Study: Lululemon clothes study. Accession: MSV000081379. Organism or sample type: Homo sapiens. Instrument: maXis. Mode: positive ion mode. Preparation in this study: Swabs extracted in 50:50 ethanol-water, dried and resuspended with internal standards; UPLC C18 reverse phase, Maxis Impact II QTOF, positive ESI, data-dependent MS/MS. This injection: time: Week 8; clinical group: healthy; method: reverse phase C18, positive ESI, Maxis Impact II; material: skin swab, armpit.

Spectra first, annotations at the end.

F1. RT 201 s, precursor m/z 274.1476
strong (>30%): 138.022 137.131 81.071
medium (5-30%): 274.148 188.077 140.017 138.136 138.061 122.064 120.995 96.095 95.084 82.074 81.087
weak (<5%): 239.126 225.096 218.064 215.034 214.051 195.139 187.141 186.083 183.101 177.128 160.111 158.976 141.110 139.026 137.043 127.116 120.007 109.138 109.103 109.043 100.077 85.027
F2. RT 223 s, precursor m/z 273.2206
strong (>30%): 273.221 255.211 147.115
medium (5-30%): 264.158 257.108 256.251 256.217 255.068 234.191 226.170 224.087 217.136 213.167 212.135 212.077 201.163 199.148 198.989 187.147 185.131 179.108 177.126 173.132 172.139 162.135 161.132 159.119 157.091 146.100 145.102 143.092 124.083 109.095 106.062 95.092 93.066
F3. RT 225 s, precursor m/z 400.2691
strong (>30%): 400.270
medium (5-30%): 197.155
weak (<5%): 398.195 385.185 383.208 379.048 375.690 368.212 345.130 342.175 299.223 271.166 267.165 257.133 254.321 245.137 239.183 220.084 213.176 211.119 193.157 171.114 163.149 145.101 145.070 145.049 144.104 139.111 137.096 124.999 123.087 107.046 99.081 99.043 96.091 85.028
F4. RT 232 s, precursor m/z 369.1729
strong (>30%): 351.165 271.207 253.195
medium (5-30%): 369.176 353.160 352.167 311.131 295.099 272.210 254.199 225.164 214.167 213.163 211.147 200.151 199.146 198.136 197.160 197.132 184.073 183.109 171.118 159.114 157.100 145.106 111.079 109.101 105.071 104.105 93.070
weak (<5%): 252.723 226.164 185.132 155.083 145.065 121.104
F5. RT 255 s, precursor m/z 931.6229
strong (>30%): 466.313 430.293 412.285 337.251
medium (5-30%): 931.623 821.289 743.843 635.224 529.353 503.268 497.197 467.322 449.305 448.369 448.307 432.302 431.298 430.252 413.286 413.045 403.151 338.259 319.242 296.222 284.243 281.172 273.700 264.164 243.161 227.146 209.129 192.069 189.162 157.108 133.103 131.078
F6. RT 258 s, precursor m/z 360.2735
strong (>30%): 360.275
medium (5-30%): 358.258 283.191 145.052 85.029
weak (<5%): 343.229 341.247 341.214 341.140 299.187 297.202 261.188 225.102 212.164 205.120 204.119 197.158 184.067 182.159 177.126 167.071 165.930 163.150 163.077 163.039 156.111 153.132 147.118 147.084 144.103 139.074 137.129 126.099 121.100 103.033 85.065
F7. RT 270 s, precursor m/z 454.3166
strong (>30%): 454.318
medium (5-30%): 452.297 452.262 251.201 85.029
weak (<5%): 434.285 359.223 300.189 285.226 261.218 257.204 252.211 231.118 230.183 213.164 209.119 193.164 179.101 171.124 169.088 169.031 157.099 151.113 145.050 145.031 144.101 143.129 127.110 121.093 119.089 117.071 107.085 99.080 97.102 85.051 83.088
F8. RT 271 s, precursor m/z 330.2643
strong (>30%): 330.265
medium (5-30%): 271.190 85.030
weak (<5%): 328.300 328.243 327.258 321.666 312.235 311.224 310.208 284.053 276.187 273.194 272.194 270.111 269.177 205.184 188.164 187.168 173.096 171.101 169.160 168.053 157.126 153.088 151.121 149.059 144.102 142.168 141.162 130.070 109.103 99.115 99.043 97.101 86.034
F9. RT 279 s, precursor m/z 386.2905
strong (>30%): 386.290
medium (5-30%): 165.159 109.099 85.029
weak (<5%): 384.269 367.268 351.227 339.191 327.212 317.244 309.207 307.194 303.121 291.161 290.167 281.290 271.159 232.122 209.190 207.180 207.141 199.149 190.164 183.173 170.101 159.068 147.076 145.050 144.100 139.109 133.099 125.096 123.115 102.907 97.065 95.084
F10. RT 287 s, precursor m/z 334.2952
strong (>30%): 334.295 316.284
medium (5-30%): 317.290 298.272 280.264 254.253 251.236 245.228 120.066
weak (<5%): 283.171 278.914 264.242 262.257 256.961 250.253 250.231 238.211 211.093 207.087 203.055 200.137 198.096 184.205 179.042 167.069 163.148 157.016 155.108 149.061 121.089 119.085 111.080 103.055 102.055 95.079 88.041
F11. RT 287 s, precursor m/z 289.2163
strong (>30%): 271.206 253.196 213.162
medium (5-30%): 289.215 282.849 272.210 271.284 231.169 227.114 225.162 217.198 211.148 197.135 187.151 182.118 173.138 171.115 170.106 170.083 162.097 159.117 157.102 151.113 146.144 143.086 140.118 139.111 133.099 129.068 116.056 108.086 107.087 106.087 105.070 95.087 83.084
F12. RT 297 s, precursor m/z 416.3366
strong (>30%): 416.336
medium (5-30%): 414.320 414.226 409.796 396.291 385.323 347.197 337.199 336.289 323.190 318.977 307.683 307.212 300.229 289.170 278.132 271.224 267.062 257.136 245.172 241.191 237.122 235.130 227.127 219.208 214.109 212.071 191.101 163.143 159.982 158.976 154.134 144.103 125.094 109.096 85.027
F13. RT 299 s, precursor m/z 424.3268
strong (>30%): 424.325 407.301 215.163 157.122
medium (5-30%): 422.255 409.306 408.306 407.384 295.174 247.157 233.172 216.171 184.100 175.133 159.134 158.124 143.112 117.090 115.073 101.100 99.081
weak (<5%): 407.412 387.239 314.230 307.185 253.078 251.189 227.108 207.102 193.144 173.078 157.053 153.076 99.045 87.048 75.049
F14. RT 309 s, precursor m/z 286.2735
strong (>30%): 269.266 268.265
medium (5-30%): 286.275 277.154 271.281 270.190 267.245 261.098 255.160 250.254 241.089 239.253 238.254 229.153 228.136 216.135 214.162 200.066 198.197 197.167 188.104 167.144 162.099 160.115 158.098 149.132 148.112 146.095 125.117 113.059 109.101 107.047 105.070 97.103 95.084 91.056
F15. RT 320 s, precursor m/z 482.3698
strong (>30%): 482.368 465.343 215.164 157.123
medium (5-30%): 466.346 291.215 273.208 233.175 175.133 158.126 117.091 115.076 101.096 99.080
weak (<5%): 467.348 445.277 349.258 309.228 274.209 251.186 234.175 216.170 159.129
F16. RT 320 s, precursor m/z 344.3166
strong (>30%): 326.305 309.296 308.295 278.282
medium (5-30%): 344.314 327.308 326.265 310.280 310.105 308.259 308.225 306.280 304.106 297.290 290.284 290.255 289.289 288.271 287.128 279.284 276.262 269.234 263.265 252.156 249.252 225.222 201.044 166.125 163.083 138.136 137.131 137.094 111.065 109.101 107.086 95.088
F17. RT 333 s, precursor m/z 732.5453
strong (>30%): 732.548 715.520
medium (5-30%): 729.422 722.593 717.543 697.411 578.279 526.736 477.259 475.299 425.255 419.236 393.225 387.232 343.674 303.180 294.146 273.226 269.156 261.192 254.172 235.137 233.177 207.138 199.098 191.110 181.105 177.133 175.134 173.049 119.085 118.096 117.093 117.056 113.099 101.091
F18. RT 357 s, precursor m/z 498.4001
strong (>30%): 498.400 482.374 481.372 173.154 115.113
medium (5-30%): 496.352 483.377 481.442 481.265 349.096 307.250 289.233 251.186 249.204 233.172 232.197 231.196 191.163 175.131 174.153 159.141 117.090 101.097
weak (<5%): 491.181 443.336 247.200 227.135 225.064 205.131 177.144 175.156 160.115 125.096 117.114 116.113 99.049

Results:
F1 (274.1476): C13H24NO3S+; most likely C13H23NO3S as [M+H]+. No structure assigned.
Ranked candidates for C13H23NO3S [M+H]+: 0.14 CC1(C)C2CCC1(C)C(NC(=O)CS(C)(=O)=O)C2 (in silico); 0.86 other
Fragment ions: 274.148 C13H24NO3S+ precursor; 225.096 C12H17O2S+ (loss of CH7NO); 183.101 C10H15O3+ (loss of C3H9NS); 140.017 C6H6NOS+; 138.022 C3H8NO3S+; 137.131 C10H17+; 122.064 C4H12NOS+; 120.995 C3H5O3S+; 109.103 C8H13+; 95.084 C7H11+; 81.071 C6H9+
F2 (273.2206): Ion formula C19H29O+; adduct and structure open. Estimated probability 1.00.
Fragment ions: 273.221 C19H29O+ precursor; 255.211 C19H27+ (loss of H2O); 201.163 C15H21+ (loss of C4H8O); 199.148 C15H19+ (loss of C4H10O); 187.147 C14H19+ (loss of C5H10O); 185.131 C14H17+ (loss of C5H12O); 177.126 C12H17O+ (loss of C7H12); 173.132 C13H17+; 161.132 C12H17+; 159.119 C12H15+; 147.115 C11H15+; 145.102 C11H13+
F3 (400.2691): Level 3: CAR 14:2;O2 | C21H37NO6 | [M+H]+.
Fragment ions: 400.270 C21H38NO6+ precursor; 299.223 C17H31O4+; 245.137 C12H21O5+; 220.084 C8H14NO6+; 211.119 C8H19O6+; 197.155 C12H21O2+; 193.157 C13H21O+; 163.149 C12H19+; 145.101 C11H13+; 145.049 C6H9O4+; 139.111 C9H15O+; 137.096 C9H13O+; 99.081 C6H11O+; 99.043 C5H7O2+; 85.028 C4H5O2+
F4 (369.1729): Tentative: dehydroepiandrosterone sulfate (C19H28O5S, [M+H]+), CC12CCC3C(CC=C4CC(OS(=O)(=O)O)CCC43C)C1CCC2=O, or a close isomer.
Fragment ions: 369.176 C19H29O5S+ precursor; 351.165 C19H27O4S+ (loss of H2O); 311.131 C16H23O4S+ (loss of C3H6O); 295.099 C15H19O4S+ (loss of C4H10O); 271.207 C19H27O+ (loss of H2O4S); 225.164 C17H21+; 213.163 C16H21+; 211.147 C16H19+; 197.132 C15H17+; 185.132 C14H17+; 171.118 C13H15+; 157.100 C12H13+; 145.106 C8H17S+; 109.101 C8H13+; 105.071 C8H9+
F5 (931.6229): Ion formula C52H87N2O12+; adduct and structure open. Likely class: Steroids and steroid derivatives. Estimated probability 1.00.
Fragment ions: 931.623 C52H87N2O12+ precursor; 448.307 C26H42NO5+; 430.293 C26H40NO4+; 430.252 C32H32N+; 412.285 C26H38NO3+; 319.242 C24H31+; 296.222 C17H30NO3+; 243.161 C13H23O4+; 227.146 C16H19O+; 209.129 C11H17N2O2+; 189.162 C14H21+
F6 (360.2735): CAR 12:0;O, C19H37NO5, [M+H]+; acylcarnitine by its class-specific fragments.
Fragment ions: 360.275 C19H38NO5+ precursor; 283.191 C16H27O4+ (loss of C3H11NO); 212.164 C12H22NO2+; 177.126 C12H17O+; 167.071 C9H11O3+; 163.150 C12H19+; 163.077 C10H11O2+; 147.118 C11H15+; 144.103 C7H14NO2+; 139.074 C8H11O2+; 121.100 C9H13+; 85.065 C5H9O+; 85.029 C4H5O2+
F7 (454.3166): acylcarnitine; CAR 18:3;O2; C25H43NO6; [M+H]+.
Fragment ions: 454.318 C25H44NO6+ precursor; 359.223 C22H31O4+ (loss of C3H13NO2); 251.201 C16H27O2+; 231.118 C18H15+; 213.164 C16H21+; 209.119 C12H17O3+; 169.088 C9H13O3+; 151.113 C10H15O+; 145.050 C6H9O4+; 144.101 C7H14NO2+; 117.071 C9H9+; 107.085 C8H11+; 99.080 C6H11O+; 97.102 C7H13+; 85.029 C4H5O2+
F8 (330.2643): acylcarnitine; CAR 11:0; C18H35NO4; [M+H]+.
Fragment ions: 330.265 C18H36NO4+ precursor; 271.190 C15H27O4+ (loss of C3H9N); 188.164 C10H22NO2+; 187.168 C11H23O2+; 173.096 C12H13O+; 171.101 C9H15O3+; 169.160 C11H21O+; 149.059 C9H9O2+; 144.102 C7H14NO2+; 141.162 C10H21+; 109.103 C8H13+; 99.043 C5H7O2+; 97.101 C7H13+; 85.030 C4H5O2+
F9 (386.2905): CAR 14:1;O, C21H39NO5, [M+H]+; acylcarnitine by its class-specific fragments.
Fragment ions: 386.290 C21H40NO5+ precursor; 309.207 C18H29O4+ (loss of C3H11NO); 209.190 C14H25O+; 199.149 C15H19+; 183.173 C12H23O+; 145.050 C6H9O4+; 144.100 C7H14NO2+; 125.096 C8H13O+; 123.115 C9H15+; 97.065 C6H9O+; 95.084 C7H11+; 85.029 C4H5O2+
F10 (334.2952): Tentative composition C18H40NO4+.
Fragment ions: 334.295 C18H40NO4+ precursor; 316.284 C18H38NO3+ (loss of H2O); 298.272 C18H36NO2+ (loss of 2 H2O); 280.264 C18H34NO+ (loss of 3 H2O); 251.236 C17H31O+ (loss of CH9NO3); 250.253 C17H32N+ (loss of CH8O4); 245.228 C18H29+ (loss of H11NO4); 184.205 C12H26N+; 163.148 C12H19+; 155.108 C9H15O2+; 120.066 C4H10NO3+; 119.085 C9H11+; 111.080 C7H11O+; 103.055 C8H7+; 102.055 C4H8NO2+; 88.041 C3H6NO2+
F11 (289.2163): Ion formula C19H29O2+; adduct and structure open. Likely class: Steroids and steroid derivatives.
Ranked candidates for C19H28O2 [M+H]+: 0.10 Dehydroepiandrosterone, CC12CCC3C(CC=C4CC(O)CCC43C)C1CCC2=O; 0.05 3beta-Hydroxy-5-androsten-16-one, CC12CCC3C(CC=C4CC(O)CCC43C)C1CC(=O)C2; 0.04 CC12CCC3C(=CCC4CC(O)CCC43C)C1CCC2=O; 0.81 other
Fragment ions: 289.215 C19H29O2+ precursor; 271.206 C19H27O+ (loss of H2O); 253.196 C19H25+ (loss of 2 H2O); 225.162 C17H21+ (loss of C2H8O2); 217.198 C16H25+ (loss of C3H4O2); 213.162 C16H21+ (loss of C3H8O2); 211.148 C16H19+ (loss of C3H10O2); 159.117 C12H15+; 157.102 C12H13+; 151.113 C10H15O+; 143.086 C11H11+; 139.111 C9H15O+; 107.087 C8H11+; 105.070 C8H9+; 95.087 C7H11+; 83.084 C6H11+
F12 (416.3366): Level 3: CAR 16:0;O | C23H45NO5 | [M+H]+.
Fragment ions: 416.336 C23H46NO5+ precursor; 336.289 C21H38NO2+ (loss of C2H8O3); 271.224 C16H31O3+; 227.127 C12H19O4+; 214.109 C10H16NO4+; 144.103 C7H14NO2+; 85.027 C4H5O2+
F13 (424.3268): C21H46NO7+; most likely C21H42O7 as [M+NH4]+. No structure assigned. Estimated probability 0.90.
Ranked candidates for C21H42O7 [M+NH4]+: 0.48 C=CCOCC(C)OCC(C)OCC(C)OCC(C)OCC(C)OCC(C)O; 0.03 1,5,9,13,17,21,25-heptaoxacyclooctacosane, C1COCCCOCCCOCCCOCCCOCCCOCCCOC1; 0.49 other
Fragment ions: 424.325 C21H46NO7+ precursor; 407.301 C21H43O7+ (loss of NH3); 295.174 C13H27O7+; 233.172 C12H25O4+; 215.163 C12H23O3+; 207.102 C12H15O3+; 193.144 C9H21O4+; 175.133 C9H19O3+; 157.122 C9H17O2+; 153.076 C5H13O5+; 117.090 C6H13O2+; 99.081 C6H11O+; 99.045 C5H7O2+
F14 (286.2735): Ion formula C17H36NO2+; adduct and structure open. Estimated probability 0.99.
Fragment ions: 286.275 C17H36NO2+ precursor; 268.265 C17H34NO+ (loss of H2O); 250.254 C17H32N+ (loss of 2 H2O); 238.254 C16H32N+ (loss of CH4O2); 149.132 C11H17+; 113.059 C6H9O2+; 109.101 C8H13+; 105.070 C8H9+; 97.103 C7H13+; 95.084 C7H11+; 91.056 C7H7+
F15 (482.3698): C24H52NO8+; most likely C24H48O8 as [M+NH4]+. No structure assigned.
Ranked candidates for C24H48O8 [M+NH4]+: 0.10 CCC(C)(C)C(=O)OCCCOCCCOCCCOCCCOCCCOCCCO; 0.09 C=CCOCC(C)OCC(C)OCC(C)OCC(C)OCC(C)OCC(C)OCC(C)O (in silico); 0.81 other
Fragment ions: 482.368 C24H52NO8+ precursor; 465.343 C24H49O8+ (loss of NH3); 291.215 C15H31O5+; 233.175 C12H25O4+; 215.164 C12H23O3+; 175.133 C9H19O3+; 157.123 C9H17O2+; 117.091 C6H13O2+; 115.076 C6H11O2+; 101.096 C6H13O+; 99.080 C6H11O+
F16 (344.3166): C20H42NO3+; most likely C20H41NO3 as [M+H]+. No structure assigned. Estimated probability 0.91.
Fragment ions: 344.314 C20H42NO3+ precursor; 326.305 C20H40NO2+ (loss of H2O); 308.295 C20H38NO+ (loss of 2 H2O); 290.284 C20H36N+ (loss of 3 H2O); 278.282 C19H36N+ (loss of CH6O3); 225.222 C15H29O+; 137.131 C10H17+; 109.101 C8H13+; 107.086 C8H11+
F17 (732.5453): Ion formula C36H78NO13+; adduct and structure open. Another ion of the same compound would help confirm this.
Fragment ions: 732.548 C36H78NO13+ precursor; 715.520 C36H75O13+ (loss of NH3); 477.259 C19H41O13+; 303.180 C15H27O6+; 269.156 C18H21O2+; 207.138 C13H19O2+; 199.098 C10H15O4+; 175.134 C9H19O3+; 119.085 C9H11+; 117.093 C6H13O2+; 117.056 C5H9O3+
F18 (498.4001): Ion formula C25H56NO8+; adduct and structure open. Likely class: Organooxygen compounds.
Fragment ions: 498.400 C25H56NO8+ precursor; 481.372 C25H53O8+ (loss of NH3); 307.250 C16H35O5+; 251.186 C12H27O5+; 249.204 C13H29O4+; 231.196 C13H27O3+; 191.163 C10H23O3+; 175.131 C9H19O3+; 173.154 C10H21O2+; 125.096 C8H13O+; 117.090 C6H13O2+; 115.113 C7H15O+; 101.097 C6H13O+
